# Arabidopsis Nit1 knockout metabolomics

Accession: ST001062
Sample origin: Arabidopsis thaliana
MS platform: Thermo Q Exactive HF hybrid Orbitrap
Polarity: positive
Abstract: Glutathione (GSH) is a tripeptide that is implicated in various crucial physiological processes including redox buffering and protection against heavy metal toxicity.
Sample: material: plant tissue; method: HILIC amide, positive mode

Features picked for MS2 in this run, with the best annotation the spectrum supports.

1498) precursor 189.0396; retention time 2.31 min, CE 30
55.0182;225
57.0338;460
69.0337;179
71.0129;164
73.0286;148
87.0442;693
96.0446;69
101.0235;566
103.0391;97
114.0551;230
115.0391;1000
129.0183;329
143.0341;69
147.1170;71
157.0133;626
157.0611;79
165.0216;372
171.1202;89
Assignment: Assigned ions: 157.0133 C6H5O5+, 115.0391 C5H7O3+, 87.0442 C4H7O2+. The ion is C7H9O6+. (p = 1.00)

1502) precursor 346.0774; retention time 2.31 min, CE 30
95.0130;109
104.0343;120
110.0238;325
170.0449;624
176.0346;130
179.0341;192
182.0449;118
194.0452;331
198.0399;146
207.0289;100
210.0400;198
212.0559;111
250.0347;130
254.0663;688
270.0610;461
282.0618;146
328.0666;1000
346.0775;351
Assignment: Fragment formulas: 328.0666 C13H14NO9+, 254.0663 C11H12NO6+. The ion is C13H16NO10+. (p = 0.93)

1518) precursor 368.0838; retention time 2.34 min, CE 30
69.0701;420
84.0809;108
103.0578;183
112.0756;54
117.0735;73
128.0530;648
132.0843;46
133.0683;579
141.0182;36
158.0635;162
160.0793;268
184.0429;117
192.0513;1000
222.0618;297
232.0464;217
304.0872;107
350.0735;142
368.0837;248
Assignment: Main product ions: 133.0683 C6H13OS+, 128.0530 C6H10NS+, 69.0701 C5H9+. Tentative composition C13H22NO7S2+. (p = 0.81)

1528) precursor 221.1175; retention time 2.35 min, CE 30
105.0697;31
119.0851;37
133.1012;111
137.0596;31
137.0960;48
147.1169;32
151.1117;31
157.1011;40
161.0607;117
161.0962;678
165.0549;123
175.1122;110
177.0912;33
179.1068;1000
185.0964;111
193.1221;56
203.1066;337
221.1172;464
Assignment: Main product ions: 203.1066 C13H15O2+, 179.1068 C11H15O2+, 165.0549 C9H9O3+, 161.0962 C11H13O+. The ion is C13H17O3+. Possibly formed in the source. (p = 1.00)

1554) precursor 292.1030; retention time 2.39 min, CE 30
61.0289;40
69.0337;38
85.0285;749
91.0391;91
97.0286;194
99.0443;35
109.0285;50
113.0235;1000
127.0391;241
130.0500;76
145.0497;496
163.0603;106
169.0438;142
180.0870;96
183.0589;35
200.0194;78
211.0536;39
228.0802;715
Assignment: Fragments: 163.0603 C6H11O5+, 145.0497 C6H9O4+, 127.0391 C6H7O3+, 113.0235 C5H5O3+, 97.0286 C5H5O2+, 85.0285 C4H5O2+. Ion C11H18NO8+, likely [M+NH4]+ of C11H14O8; structure open. Class: Organooxygen compounds. (p = 0.98).
Ranked candidates for C11H14O8 [M+NH4]+: O=C(OC1OC(CO)C(O)C(O)C1O)c1ccco1 (in silico) 0.14; Erigeroside, O=c1ccocc1OC1OC(CO)C(O)C(O)C1O 0.11; other 0.75

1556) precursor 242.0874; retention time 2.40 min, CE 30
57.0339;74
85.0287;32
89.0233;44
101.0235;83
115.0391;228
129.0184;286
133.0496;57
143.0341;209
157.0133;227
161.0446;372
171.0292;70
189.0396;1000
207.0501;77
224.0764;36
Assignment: Main product ions: 189.0396 C7H9O6+, 161.0446 C6H9O5+. Ion C7H16NO8+, likely [M+NH4]+ of C7H12O8; structure open. (p = 1.00).
Ranked candidates for C7H12O8 [M+NH4]+: 2,3,5-trihydroxy-4-methoxyhexanedioic acid, COC(C(O)C(=O)O)C(O)C(O)C(=O)O 0.07; 3,4,5,6-tetrahydroxy-4-methoxyoxane-2-carboxylic acid, COC1(O)C(O)C(O)OC(C(=O)O)C1O 0.04; 3,4,5,6-tetrahydroxy-3-methoxyoxane-2-carboxylic acid, COC1(O)C(C(=O)O)OC(O)C(O)C1O 0.04; 2,3,4-trihydroxy-5-methoxyhexanedioic acid, COC(C(=O)O)C(O)C(O)C(O)C(=O)O (in silico) 0.03; other 0.82

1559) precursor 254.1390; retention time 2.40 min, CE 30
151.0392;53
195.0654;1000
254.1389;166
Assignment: Assigned ions: 195.0654 C10H11O4+, 151.0392 C8H7O3+. Ion C13H20NO4+, likely [M]+ of C13H20NO4; structure open. (p = 0.97).
Ranked candidates for C13H20NO4 [M]+: 2-(4-hydroxy-3-methoxybenzoyl)oxyethyl-trimethylazanium, COc1cc(C(=O)OCC[N+](C)(C)C)ccc1O (in silico) 0.15; other 0.85

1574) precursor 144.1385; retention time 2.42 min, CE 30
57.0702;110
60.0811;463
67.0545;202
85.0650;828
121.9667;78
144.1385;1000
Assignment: Fragment formulas: 85.0650 C5H9O+, 67.0545 C5H7+, 60.0811 C3H10N+, 57.0702 C4H9+. The ion is C8H18NO+. (p = 1.00).
Ranked candidates for C8H18NO [M]+: trimethyl(5-oxopentyl)azanium, C[N+](C)(C)CCCCC=O 0.10; N,N,N-trimethyl-N-(4-oxopentyl)ammonium, CC(=O)CCC[N+](C)(C)C 0.06; CC(CC=O)C[N+](C)(C)C (in silico) 0.03; other 0.81

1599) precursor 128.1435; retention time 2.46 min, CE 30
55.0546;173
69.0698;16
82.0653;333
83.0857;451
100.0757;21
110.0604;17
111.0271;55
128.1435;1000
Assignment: Fragment formulas: 83.0857 C6H11+, 55.0546 C4H7+. The ion is C8H18N+. Class: Organonitrogen compounds. (p = 1.00)

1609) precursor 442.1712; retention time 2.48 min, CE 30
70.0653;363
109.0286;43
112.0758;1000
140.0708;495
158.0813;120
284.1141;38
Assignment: Fragment formulas: 140.0708 C7H10NO2+, 112.0758 C6H10NO+, 70.0653 C4H8N+. The ion is C20H28NO10+. Class: Carboxylic acids and derivatives. (p = 0.96)

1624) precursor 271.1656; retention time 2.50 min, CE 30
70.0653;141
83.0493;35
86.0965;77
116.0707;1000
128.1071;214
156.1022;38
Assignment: Assigned ions: 128.1071 C7H14NO+, 116.0707 C5H10NO2+, 70.0653 C4H8N+. Ion C13H23N2O4+, likely [M+H]+ of C13H22N2O4; structure open. Class: Carboxylic acids and derivatives. (p = 1.00).
Ranked candidates for C13H22N2O4 [M+H]+: CC(=O)NC(CC(C)C)C(=O)N1CCCC1C(=O)O 0.10; CCC(C)C(NC(C)=O)C(=O)N1CCCC1C(=O)O (in silico) 0.07; other 0.83

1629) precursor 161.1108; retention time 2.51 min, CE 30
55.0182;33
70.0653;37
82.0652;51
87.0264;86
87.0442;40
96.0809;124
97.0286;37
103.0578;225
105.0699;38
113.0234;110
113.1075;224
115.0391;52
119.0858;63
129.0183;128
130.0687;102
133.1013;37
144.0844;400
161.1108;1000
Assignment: Fragments: 144.0844 C7H14NS+, 130.0687 C6H12NS+, 113.1075 C6H13N2+, 103.0578 C5H11S+, 96.0809 C6H10N+, 87.0264 C4H7S+. Ion C7H17N2S+, likely [M+H]+ of C7H16N2S; structure open. (p = 0.99)

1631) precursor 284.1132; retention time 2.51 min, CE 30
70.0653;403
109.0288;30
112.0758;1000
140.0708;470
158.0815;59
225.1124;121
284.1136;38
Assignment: Fragment formulas: 225.1124 C12H17O4+, 140.0708 C7H10NO2+, 112.0758 C6H10NO+, 70.0653 C4H8N+. The ion is C13H18NO6+. Class: Carboxylic acids and derivatives. (p = 0.98)

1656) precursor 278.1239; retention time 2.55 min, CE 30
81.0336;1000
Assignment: Ion C11H20NO7+, likely [M+NH4]+ of C11H16O7; structure open. (p = 0.91).
Ranked candidates for C11H16O7 [M+NH4]+: 2-(furan-2-ylmethoxy)-6-(hydroxymethyl)oxane-3,4,5-triol, OCC1OC(OCc2ccco2)C(O)C(O)C1O (in silico) 0.19; beta-Furfuryl-beta-glucoside, OCC1OC(OCc2ccoc2)C(O)C(O)C1O 0.06; other 0.75

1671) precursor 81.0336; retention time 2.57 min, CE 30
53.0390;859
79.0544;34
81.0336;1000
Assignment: The ion is C5H5O+. (p = 1.00)

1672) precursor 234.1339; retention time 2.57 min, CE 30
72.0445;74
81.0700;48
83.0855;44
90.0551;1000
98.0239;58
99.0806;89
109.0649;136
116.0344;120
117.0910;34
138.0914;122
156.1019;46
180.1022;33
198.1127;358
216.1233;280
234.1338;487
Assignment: Peaks explained: 216.1233 C10H18NO4+, 198.1127 C10H16NO3+, 90.0551 C3H8NO2+. Ion C10H20NO5+, likely [M+H]+ of C10H19NO5; structure open. (p = 1.00).
Ranked candidates for C10H19NO5 [M+H]+: CC(O)C(C)(C)C(O)C(=O)NCCC(=O)O 0.20; CCC(C)(CO)C(O)C(=O)NCCC(=O)O (in silico) 0.10; CC(C)(CCO)C(O)C(=O)NCCC(=O)O 0.03; other 0.67

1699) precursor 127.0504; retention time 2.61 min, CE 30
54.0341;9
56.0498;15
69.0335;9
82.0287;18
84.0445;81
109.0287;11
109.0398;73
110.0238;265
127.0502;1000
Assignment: The precursor loses H3N (ammonia) to 110.0238, H2O (water) to 109.0398. Neutral formula C5H6N2O2 ([M+H]+); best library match Thymine, SMILES Cc1cnc(O)nc1O. Class: Diazines.

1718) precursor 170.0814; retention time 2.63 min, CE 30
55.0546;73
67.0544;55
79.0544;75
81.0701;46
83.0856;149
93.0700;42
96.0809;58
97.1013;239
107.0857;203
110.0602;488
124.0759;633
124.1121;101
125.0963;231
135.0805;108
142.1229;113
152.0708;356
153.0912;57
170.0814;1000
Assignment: Peaks explained: 152.0708 C8H10NO2+, 124.0759 C7H10NO+, 110.0602 C6H8NO+, 83.0856 C6H11+. Ion C8H12NO3+, likely [M+H]+ of C8H11NO3; structure open. (p = 0.84)

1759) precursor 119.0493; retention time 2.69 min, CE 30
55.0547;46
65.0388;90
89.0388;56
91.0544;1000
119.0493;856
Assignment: Assigned ions: 91.0544 C7H7+, 89.0388 C7H5+, 65.0388 C5H5+. Tentative composition C8H7O+. (p = 0.84)

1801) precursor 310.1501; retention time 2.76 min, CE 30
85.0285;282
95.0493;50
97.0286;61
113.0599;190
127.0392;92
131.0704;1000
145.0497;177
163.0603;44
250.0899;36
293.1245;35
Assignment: Main product ions: 145.0497 C6H9O4+, 131.0704 C6H11O3+, 127.0392 C6H7O3+, 113.0599 C6H9O2+, 97.0286 C5H5O2+, 85.0285 C4H5O2+. Ion C12H24NO8+, likely [M+NH4]+ of C12H20O8; structure open. (p = 0.99)

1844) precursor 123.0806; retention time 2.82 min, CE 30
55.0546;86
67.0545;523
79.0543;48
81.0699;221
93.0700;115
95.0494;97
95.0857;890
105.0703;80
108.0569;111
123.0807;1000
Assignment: Peaks explained: 95.0857 C7H11+, 81.0699 C6H9+, 67.0545 C5H7+. The ion is C8H11O+. (p = 1.00)

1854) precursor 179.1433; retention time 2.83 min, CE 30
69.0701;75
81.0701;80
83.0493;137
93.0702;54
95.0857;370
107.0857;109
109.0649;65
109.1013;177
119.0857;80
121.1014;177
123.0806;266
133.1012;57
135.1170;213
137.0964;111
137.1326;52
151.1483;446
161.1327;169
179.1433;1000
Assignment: Fragment formulas: 151.1483 C11H19+, 135.1170 C10H15+, 123.0806 C8H11O+, 95.0857 C7H11+. The ion is C12H19O+. (p = 1.00)

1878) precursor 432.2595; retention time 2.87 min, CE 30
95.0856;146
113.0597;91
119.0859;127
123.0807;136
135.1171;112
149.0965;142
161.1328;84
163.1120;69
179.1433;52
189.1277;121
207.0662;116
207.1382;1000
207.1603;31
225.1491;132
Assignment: Main product ions: 225.1491 C13H21O3+, 207.1382 C13H19O2+, 149.0965 C10H13O+, 123.0807 C8H11O+, 119.0859 C9H11+, 95.0856 C7H11+. Ion C21H38NO8+, likely [M+NH4]+ of C21H34O8; structure open. (p = 0.94)

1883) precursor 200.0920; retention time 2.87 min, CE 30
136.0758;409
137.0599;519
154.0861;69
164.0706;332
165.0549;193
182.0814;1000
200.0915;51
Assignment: Assigned ions: 182.0814 C9H12NO3+, 165.0549 C9H9O3+, 164.0706 C9H10NO2+, 154.0861 C8H12NO2+, 137.0599 C8H9O2+, 136.0758 C8H10NO+. Ion C9H14NO4+, likely [M+H]+ of C9H13NO4; structure open. (p = 0.88)

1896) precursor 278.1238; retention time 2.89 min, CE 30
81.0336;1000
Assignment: Ion C11H20NO7+, likely [M+NH4]+ of C11H16O7; structure open. Class: Organooxygen compounds. (p = 0.91).
Ranked candidates for C11H16O7 [M+NH4]+: 2-(furan-2-ylmethoxy)-6-(hydroxymethyl)oxane-3,4,5-triol, OCC1OC(OCc2ccco2)C(O)C(O)C1O (in silico) 0.19; beta-Furfuryl-beta-glucoside, OCC1OC(OCc2ccoc2)C(O)C(O)C1O 0.06; other 0.75

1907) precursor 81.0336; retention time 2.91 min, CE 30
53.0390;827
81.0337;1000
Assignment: The ion is C5H5O+. (p = 1.00)

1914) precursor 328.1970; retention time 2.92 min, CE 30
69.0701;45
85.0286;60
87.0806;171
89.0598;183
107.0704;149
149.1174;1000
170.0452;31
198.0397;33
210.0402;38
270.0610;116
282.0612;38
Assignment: Ion C13H30NO8+, likely [M+NH4]+ of C13H26O8; structure open. Class: Organooxygen compounds. (p = 0.98).
Ranked candidates for C13H26O8 [M+NH4]+: CCCOCCOCCOC1OC(CO)C(O)C(O)C1O (in silico) 0.11; other 0.89

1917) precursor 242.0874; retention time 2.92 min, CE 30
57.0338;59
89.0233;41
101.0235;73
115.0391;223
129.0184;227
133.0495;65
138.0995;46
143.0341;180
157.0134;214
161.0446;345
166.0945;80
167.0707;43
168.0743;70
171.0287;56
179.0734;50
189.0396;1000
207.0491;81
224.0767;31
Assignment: Peaks explained: 189.0396 C7H9O6+, 161.0446 C6H9O5+, 157.0134 C6H5O5+, 143.0341 C6H7O4+, 129.0184 C5H5O4+, 115.0391 C5H7O3+. Ion C7H16NO8+, likely [M+NH4]+ of C7H12O8; structure open. (p = 0.99).
Ranked candidates for C7H12O8 [M+NH4]+: 2,3,5-trihydroxy-4-methoxyhexanedioic acid, COC(C(O)C(=O)O)C(O)C(O)C(=O)O 0.07; 3,4,5,6-tetrahydroxy-4-methoxyoxane-2-carboxylic acid, COC1(O)C(O)C(O)OC(C(=O)O)C1O 0.04; 3,4,5,6-tetrahydroxy-3-methoxyoxane-2-carboxylic acid, COC1(O)C(C(=O)O)OC(O)C(O)C1O 0.04; 2,3,4-trihydroxy-5-methoxyhexanedioic acid, COC(C(=O)O)C(O)C(O)C(O)C(=O)O (in silico) 0.03; other 0.82

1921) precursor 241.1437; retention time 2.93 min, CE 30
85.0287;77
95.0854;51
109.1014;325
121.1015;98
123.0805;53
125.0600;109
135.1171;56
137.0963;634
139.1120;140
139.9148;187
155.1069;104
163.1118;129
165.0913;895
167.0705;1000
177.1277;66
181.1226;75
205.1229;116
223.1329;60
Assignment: Fragment formulas: 167.0705 C9H11O3+, 165.0913 C10H13O2+, 163.1118 C11H15O+, 139.1120 C9H15O+, 137.0963 C9H13O+, 109.1014 C8H13+. Ion C13H21O4+, likely [M+H]+ of C13H20O4; structure open. (p = 0.93)
